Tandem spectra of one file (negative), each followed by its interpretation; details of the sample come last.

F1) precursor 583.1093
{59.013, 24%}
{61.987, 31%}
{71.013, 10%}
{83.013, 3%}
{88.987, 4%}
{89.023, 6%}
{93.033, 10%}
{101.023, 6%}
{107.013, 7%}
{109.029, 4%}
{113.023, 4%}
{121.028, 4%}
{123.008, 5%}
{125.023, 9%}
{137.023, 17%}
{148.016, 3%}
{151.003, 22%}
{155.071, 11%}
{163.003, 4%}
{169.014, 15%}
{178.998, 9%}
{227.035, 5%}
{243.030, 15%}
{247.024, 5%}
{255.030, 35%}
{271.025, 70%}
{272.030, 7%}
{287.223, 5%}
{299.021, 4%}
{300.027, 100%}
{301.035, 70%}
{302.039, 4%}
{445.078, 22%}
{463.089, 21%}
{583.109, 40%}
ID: Ion formula C28H23O14-; adduct and structure open. (p = 1.00). CE 27.5.

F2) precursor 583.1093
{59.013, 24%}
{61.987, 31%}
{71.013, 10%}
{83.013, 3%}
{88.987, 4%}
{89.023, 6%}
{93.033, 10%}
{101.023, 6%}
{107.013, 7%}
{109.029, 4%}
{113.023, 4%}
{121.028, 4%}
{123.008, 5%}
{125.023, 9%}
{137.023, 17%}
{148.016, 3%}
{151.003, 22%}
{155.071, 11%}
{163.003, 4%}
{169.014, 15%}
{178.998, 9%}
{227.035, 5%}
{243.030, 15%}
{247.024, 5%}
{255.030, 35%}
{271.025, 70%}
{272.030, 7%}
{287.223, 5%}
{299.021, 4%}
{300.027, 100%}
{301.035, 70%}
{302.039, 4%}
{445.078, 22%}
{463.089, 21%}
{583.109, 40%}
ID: Ion formula C28H23O14-; adduct and structure open. Likely class: Flavonoids. (p = 1.00). CE 27.5.

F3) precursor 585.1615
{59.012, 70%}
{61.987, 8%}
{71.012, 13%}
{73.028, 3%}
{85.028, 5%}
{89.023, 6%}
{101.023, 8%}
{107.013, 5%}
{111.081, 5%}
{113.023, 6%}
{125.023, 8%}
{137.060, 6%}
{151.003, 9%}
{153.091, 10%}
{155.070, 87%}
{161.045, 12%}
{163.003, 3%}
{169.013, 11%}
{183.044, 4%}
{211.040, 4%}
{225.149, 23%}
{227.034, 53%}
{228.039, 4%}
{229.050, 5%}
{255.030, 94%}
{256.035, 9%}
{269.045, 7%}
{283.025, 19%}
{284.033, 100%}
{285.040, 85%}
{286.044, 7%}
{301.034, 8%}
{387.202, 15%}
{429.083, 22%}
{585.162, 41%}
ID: Likely formula C29H30O13 ([M-H]-, ion C29H29O13-). (p = 0.96). CE 27.5.
Candidates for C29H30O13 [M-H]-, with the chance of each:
CCCC1OC(Oc2c(-c3ccc(O)cc3)oc3cc(O)cc(O)c3c2=O)C(OC(C)=O)C(OC(C)=O)C1OC(C)=O, p=0.38
none of these, p=0.62

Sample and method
Species named by the depositors: Triadica sebifera
Mass spectrometer: Q Exactive
Dataset: Reference metabolome of Triadica sebifera, several tissues, redundant spectra removed
